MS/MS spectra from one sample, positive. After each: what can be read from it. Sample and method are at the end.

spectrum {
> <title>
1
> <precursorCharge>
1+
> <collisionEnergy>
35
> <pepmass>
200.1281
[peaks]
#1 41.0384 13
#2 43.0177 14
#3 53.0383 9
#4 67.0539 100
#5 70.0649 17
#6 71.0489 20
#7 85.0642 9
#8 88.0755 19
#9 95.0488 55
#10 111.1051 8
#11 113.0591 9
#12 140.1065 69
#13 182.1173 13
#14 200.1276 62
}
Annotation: Ion formula C10H18NO3+; adduct and structure open. May be an in-source fragment. Eluted at 6.5 min.
Peaks: 41.0384 C3H5+ | 43.0177 C2H3O+ | 53.0383 C4H5+ | 67.0539 C5H7+ | 70.0649 C4H8N+ | 71.0489 C4H7O+ | 85.0642 C5H9O+ | 88.0755 C4H10NO+ | 95.0488 C6H7O+ | 113.0591 C6H9O2+ (loss of C4H9NO) | 140.1065 C8H14NO+ (loss of C2H4O2) | 182.1173 C10H16NO2+ (loss of H2O) | 200.1276 precursor

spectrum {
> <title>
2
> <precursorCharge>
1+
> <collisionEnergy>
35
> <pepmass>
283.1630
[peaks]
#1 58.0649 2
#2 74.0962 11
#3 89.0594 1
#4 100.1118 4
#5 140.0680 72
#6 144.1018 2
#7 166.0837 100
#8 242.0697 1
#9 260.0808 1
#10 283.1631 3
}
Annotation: Ion formula C12H24N2NaO4+; adduct and structure open. This ion alone may not settle the call. Eluted at 6.6 min.
Peaks: 74.0962 C4H12N+ | 140.0680 C5H11NNaO2+ | 166.0837 C7H13NNaO2+ | 283.1631 precursor

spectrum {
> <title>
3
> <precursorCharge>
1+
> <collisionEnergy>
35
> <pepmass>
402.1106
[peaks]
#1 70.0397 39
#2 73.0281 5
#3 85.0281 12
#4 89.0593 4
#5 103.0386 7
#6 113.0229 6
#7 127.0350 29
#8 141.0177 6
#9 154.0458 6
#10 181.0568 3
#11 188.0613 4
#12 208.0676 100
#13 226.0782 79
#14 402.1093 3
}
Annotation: Ion C16H18F2N3O7+, likely [M+H]+ of C16H17F2N3O7; structure open. Class: Organooxygen compounds. Eluted at 6.4 min.
Structure candidates for C16H17F2N3O7 [M+H]+, most likely first: O=C(O)C1OC(OC(Cn2cncn2)c2ccc(F)cc2F)C(O)C(O)C1O (in silico) (22%) | other (78%)
Peaks: 73.0281 C3H5O2+ | 85.0281 C4H5O2+ | 103.0386 C4H7O3+ | 113.0229 C5H5O3+ | 141.0177 C6H5O4+ | 188.0613 C10H7FN3+ | 208.0676 C10H8F2N3+ | 226.0782 C10H10F2N3O+ | 402.1093 precursor

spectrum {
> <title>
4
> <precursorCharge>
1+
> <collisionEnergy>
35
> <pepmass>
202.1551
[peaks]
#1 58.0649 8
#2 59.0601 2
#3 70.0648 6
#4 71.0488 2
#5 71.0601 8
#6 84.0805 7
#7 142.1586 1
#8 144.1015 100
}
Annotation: Ion C9H20N3O2+, likely [M+H]+ of C9H19N3O2; structure open. Eluted at 6.6 min.
Peaks: 58.0649 C3H8N+ | 70.0648 C4H8N+ | 71.0601 C3H7N2+ | 84.0805 C5H10N+ | 144.1015 C7H14NO2+ (loss of C2H6N2)

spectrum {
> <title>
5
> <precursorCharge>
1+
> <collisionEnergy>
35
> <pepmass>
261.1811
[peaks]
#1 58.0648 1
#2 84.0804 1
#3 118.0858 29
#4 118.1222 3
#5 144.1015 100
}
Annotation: Ion formula C12H25N2O4+; adduct and structure open. Eluted at 6.6 min.
Peaks: 118.0858 C5H12NO2+ | 144.1015 C7H14NO2+

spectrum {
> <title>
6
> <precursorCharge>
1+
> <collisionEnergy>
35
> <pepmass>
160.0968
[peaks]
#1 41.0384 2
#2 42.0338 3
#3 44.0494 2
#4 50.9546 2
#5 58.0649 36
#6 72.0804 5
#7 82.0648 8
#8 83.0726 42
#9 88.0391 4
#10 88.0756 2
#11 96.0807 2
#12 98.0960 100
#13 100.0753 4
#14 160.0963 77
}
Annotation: Ion formula C7H14NO3+; adduct and structure open. Eluted at 6.4 min.
Structure candidates, most likely first: 3-hydroxy-1,1-dimethylpyrrolidin-1-ium-2-carboxylate, C[N+]1(C)CCC(O)C1C(=O)[O-] as [M+H]+ (22%) | 4-hydroxy-1,1-dimethyl-3-pyrrolidin-1-iumcarboxylic acid, C[N+]1(C)CC(O)C(C(=O)O)C1 as [M]+ (6%) | Betonicine, C[N+]1(C)CC(O)CC1C(=O)O as [M+H]+ (5%) | other (67%)
Peaks: 58.0649 C3H8N+ | 72.0804 C4H10N+ (loss of C3H4O3) | 82.0648 C5H8N+ (loss of C2H6O3) | 98.0960 C6H12N+ (loss of CH2O3) | 160.0963 precursor

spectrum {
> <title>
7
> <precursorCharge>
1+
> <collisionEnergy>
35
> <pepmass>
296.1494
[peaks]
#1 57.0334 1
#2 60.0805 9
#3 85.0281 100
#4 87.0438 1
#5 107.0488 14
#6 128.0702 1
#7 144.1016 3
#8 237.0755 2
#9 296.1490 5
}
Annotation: Ion formula C15H22NO5+; adduct and structure open. Eluted at 6.5 min.
Peaks: 60.0805 C3H10N+ | 85.0281 C4H5O2+ | 107.0488 C7H7O+ | 296.1490 precursor

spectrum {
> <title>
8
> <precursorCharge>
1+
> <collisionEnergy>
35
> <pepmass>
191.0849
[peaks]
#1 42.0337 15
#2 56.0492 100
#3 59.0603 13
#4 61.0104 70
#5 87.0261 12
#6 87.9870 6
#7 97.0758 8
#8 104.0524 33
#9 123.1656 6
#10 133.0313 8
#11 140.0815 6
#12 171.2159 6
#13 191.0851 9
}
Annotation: Ion C7H15N2O2S+, likely [M+H]+ of C7H14N2O2S; structure open. Eluted at 6.4 min.
Structure candidates for C7H14N2O2S [M+H]+, most likely first: 2-(1-aminoethylideneamino)-4-methylsulfanylbutanoic acid, CSCCC(N=C(C)N)C(=O)O (38%) | other (62%)
Peaks: 42.0337 C2H4N+ | 56.0492 C3H6N+ | 59.0603 C2H7N2+ | 61.0104 C2H5S+ | 87.0261 C4H7S+ | 97.0758 C5H9N2+ (loss of C2H6O2S) | 104.0524 C4H10NS+ (loss of C3H5NO2) | 133.0313 C5H9O2S+ (loss of C2H6N2) | 191.0851 precursor

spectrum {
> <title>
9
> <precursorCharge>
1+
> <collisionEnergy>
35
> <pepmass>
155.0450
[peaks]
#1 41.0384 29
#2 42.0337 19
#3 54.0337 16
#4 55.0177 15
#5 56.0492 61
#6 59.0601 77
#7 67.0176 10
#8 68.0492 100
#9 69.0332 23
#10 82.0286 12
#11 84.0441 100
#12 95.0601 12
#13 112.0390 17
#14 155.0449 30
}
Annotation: Ion formula C6H7N2O3+; adduct and structure open. Eluted at 6.3 min.
Peaks: 41.0384 C3H5+ | 42.0337 C2H4N+ | 54.0337 C3H4N+ | 55.0177 C3H3O+ | 56.0492 C3H6N+ (loss of C3HNO3) | 67.0176 C4H3O+ (loss of C2H4N2O2) | 68.0492 C4H6N+ (loss of C2HNO3) | 69.0332 C4H5O+ (loss of C2H2N2O2) | 82.0286 C4H4NO+ (loss of C2H3NO2) | 84.0441 C4H6NO+ (loss of C2HNO2) | 112.0390 C5H6NO2+ (loss of HNCO) | 155.0449 precursor

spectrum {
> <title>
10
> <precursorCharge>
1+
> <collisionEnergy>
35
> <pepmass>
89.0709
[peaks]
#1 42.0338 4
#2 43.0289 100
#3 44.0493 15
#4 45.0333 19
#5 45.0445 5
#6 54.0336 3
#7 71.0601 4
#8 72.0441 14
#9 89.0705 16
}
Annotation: Ion C3H9N2O+, likely [M+H]+ of C3H8N2O; structure open. Eluted at 6.4 min.
Structure candidates for C3H8N2O [M+H]+, most likely first: 2-hydroxypropanimidamide, CC(O)C(=N)N (22%) | alaninamide, CC(N)C(N)=O (4%) | other (74%)
Peaks: 44.0493 C2H6N+ (loss of CH3NO) | 72.0441 C3H6NO+ (loss of NH3) | 89.0705 precursor

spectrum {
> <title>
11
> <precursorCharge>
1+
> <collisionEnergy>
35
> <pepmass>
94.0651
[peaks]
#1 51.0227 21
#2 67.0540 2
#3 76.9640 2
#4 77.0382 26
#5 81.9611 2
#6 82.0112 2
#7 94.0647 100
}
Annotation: Ion formula C6H8N+; adduct and structure open. Class: Benzene and substituted derivatives. Eluted at 6.6 min.
Peaks: 51.0227 C4H3+ (loss of C2H5N) | 67.0540 C5H7+ (loss of HCN) | 77.0382 C6H5+ (loss of NH3) | 94.0647 precursor

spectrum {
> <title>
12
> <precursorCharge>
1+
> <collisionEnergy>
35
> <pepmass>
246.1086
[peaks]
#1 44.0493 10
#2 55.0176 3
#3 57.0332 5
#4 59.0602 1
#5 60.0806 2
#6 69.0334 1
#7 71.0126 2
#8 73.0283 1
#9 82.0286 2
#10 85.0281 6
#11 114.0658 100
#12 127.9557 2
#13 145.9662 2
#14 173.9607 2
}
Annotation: Ion C9H16N3O5+, likely [M+H]+ of C9H15N3O5; structure open. Eluted at 6.4 min.
Peaks: 44.0493 C2H6N+ | 57.0332 C3H5O+ | 85.0281 C4H5O2+ | 114.0658 C4H8N3O+

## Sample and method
Sample origin: Homo sapiens
Mass spectrometer: Thermo Orbitrap Fusion Lumos Tribrid
Sample metadata: clinical group: leukemia, short-term responder to CD19 CAR T therapy; treatment: CD19 CAR T cell therapy; method: HILIC positive; material: bone marrow serum; time: day 28 after CAR T infusion; sample source: Bone marrow serum
Project: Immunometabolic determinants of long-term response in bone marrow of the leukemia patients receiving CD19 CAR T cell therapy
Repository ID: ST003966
